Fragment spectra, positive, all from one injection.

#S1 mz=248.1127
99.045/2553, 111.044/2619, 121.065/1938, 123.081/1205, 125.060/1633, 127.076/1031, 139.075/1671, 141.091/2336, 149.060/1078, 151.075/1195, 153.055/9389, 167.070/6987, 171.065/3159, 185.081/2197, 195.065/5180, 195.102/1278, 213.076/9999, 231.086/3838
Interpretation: Likely formula C10H14O6 ([M+NH4]+, ion C10H18NO6+). Estimated probability 0.99. Eluted at 2.1 min.
Peak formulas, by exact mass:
  231.086: C10H15O6+ (NH3 lost)
  213.076: C10H13O5+ (H2O + NH3 lost)
  195.065: C10H11O4+ (2 H2O + NH3 lost)
  185.081: C9H13O4+ (CH5NO2 lost)
  171.065: C8H11O4+ (C2H7NO2 lost)
  167.070: C9H11O3+ (CH7NO3 lost)
  153.055: C8H9O3+ (C2H9NO3 lost)
  151.075: C9H11O2+ (CH7NO4 lost)
  149.060: C9H9O2+ (CH9NO4 lost)
  141.091: C8H13O2+
  139.075: C8H11O2+
  127.076: C7H11O2+
  125.060: C7H9O2+
  121.065: C8H9O+
  111.044: C6H7O2+
  99.045: C5H7O2+

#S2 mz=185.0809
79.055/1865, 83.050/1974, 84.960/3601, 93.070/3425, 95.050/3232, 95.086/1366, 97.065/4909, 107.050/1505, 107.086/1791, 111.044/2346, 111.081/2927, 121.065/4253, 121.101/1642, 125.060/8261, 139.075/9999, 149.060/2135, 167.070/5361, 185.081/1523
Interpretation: The ion is C9H13O4+. Estimated probability 0.97. Eluted at 2.2 min.
Peak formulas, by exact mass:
  185.081: C9H13O4+ precursor
  167.070: C9H11O3+ (H2O lost)
  149.060: C9H9O2+ (2 H2O lost)
  139.075: C8H11O2+ (CH2O2 lost)
  125.060: C7H9O2+ (C2H4O2 lost)
  121.065: C8H9O+ (CH2O2 + H2O lost)
  111.081: C7H11O+ (C2H2O3 lost)
  111.044: C6H7O2+ (C3H6O2 lost)
  107.086: C8H11+ (CH2O4 lost)
  107.050: C7H7O+ (C2H6O3 lost)
  97.065: C6H9O+ (C3H4O3 lost)
  95.086: C7H11+ (C2H2O4 lost)
  95.050: C6H7O+ (C3H6O3 lost)
  93.070: C7H9+ (C2H4O4 lost)
  83.050: C5H7O+
  79.055: C6H7+

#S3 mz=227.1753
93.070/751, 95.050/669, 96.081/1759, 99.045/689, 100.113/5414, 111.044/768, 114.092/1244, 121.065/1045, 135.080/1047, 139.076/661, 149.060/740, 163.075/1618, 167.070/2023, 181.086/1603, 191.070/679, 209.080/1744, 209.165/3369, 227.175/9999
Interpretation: The ion is C12H23N2O2+. Estimated probability 0.99. Eluted at 2.2 min.
Peak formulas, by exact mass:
  227.175: C12H23N2O2+ precursor
  209.165: C12H21N2O+ (H2O lost)
  139.076: C8H11O2+ (C4H12N2 lost)
  121.065: C8H9O+
  114.092: C6H12NO+
  111.044: C6H7O2+
  100.113: C6H14N+
  99.045: C5H7O2+
  96.081: C6H10N+
  95.050: C6H7O+
  93.070: C7H9+

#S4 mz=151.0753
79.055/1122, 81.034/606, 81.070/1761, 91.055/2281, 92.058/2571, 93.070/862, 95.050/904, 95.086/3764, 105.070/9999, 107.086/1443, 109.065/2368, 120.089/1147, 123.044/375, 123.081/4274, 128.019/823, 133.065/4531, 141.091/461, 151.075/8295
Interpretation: The ion is C9H11O2+. Estimated probability 1.00. Eluted at 2.2 min.
Peak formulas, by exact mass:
  151.075: C9H11O2+ precursor
  133.065: C9H9O+ (H2O lost)
  109.065: C7H9O+ (C2H2O lost)
  107.086: C8H11+ (CO2 lost)
  105.070: C8H9+ (CH2O2 lost)
  95.086: C7H11+ (C2O2 lost)
  95.050: C6H7O+ (C3H4O lost)
  93.070: C7H9+ (C2H2O2 lost)
  91.055: C7H7+ (C2H4O2 lost)
  81.070: C6H9+ (C3H2O2 lost)
  81.034: C5H5O+ (C4H6O lost)
  79.055: C6H7+ (C3H4O2 lost)

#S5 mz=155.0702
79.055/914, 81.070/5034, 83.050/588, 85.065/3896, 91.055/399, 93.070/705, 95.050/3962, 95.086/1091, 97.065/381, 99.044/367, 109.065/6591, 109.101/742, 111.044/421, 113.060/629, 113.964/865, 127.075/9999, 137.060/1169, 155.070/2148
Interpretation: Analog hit: 4-hydroxyphenylacetic acid | O=C(O)Cc1ccc(O)cc1 | [M+H]+ | delta +2.0157 | +H2. Formula C8H10O3, [M+H]+. Treat the relationship as a lead only. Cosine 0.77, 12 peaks. Eluted at 2.2 min.
Peak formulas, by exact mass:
  155.070: C8H11O3+ precursor
  127.075: C7H11O2+ (CO lost)
  113.060: C6H9O2+ (C2H2O lost)
  111.044: C6H7O2+ (C2H4O lost)
  109.065: C7H9O+ (CH2O2 lost)
  97.065: C6H9O+ (C2H2O2 lost)
  95.050: C6H7O+ (C2H4O2 lost)
  93.070: C7H9+ (CH2O3 lost)
  85.065: C5H9O+ (C3H2O2 lost)
  83.050: C5H7O+ (C3H4O2 lost)
  81.070: C6H9+ (C2H2O3 lost)
  79.055: C6H7+ (C2H4O3 lost)

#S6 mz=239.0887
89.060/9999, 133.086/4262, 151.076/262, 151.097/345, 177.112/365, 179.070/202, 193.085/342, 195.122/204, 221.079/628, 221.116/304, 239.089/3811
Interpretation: Likely formula C10H16O5 ([M+Na]+, ion C10H16NaO5+). Estimated probability 0.93. Eluted at 2.2 min.
Peak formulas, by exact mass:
  239.089: C10H16NaO5+ precursor
  221.079: C10H14NaO4+ (H2O lost)
  89.060: C4H9O2+

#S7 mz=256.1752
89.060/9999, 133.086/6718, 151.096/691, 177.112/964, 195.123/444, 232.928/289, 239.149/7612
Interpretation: [M+NH4]+ of C10H22O6: pentaethylene glycol, OCCOCCOCCOCCOCCO. Likely class: Organooxygen compounds. Estimated probability 0.91. Eluted at 2.2 min.
Peak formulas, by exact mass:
  239.149: C10H23O6+ (NH3 lost)
  195.123: C8H19O5+ (*OCCOCCOCCOCCO)
  177.112: C8H17O4+ (*CCOCCOCCOCCO)
  151.096: C6H15O4+ (*OCCOCCOCCO)
  89.060: C4H9O2+ (*CCOCCO)
Possible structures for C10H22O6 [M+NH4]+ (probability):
  pentaethylene glycol, OCCOCCOCCOCCOCCO, p=91%
  not listed, p=9%

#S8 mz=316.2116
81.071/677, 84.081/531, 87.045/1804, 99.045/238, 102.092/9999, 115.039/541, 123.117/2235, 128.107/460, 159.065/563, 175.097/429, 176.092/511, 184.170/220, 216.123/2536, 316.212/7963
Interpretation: Likely formula C16H29NO5 ([M+H]+, ion C16H30NO5+). Estimated probability 0.96. Eluted at 2.2 min.
Peak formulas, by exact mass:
  316.212: C16H30NO5+ precursor
  216.123: C10H18NO4+
  176.092: C7H14NO4+
  175.097: C8H15O4+
  159.065: C7H11O4+
  128.107: C7H14NO+
  123.117: C9H15+
  115.039: C5H7O3+
  102.092: C5H12NO+
  87.045: C4H7O2+
  84.081: C5H10N+
  81.071: C6H9+
Possible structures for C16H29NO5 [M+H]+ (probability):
  COC(=O)CCC(=O)OCCN1C(C)(C)CC(O)CC1(C)C, p=49%
  C=C(CC(=O)OC)OOCCN1C(C)(C)CC(O)CC1(C)C, p=6%
  COC(=O)CCC(=O)OCCN1C(C)(C)CCC(O)C1(C)C, p=3%
  not listed, p=42%

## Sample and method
Source given for the study: Lingulodinium
Instrument: Q Exactive
Material: sea spray aerosol (PPL extracted)
Method: positive mode
Setting: coastal pier, red tide bloom
Data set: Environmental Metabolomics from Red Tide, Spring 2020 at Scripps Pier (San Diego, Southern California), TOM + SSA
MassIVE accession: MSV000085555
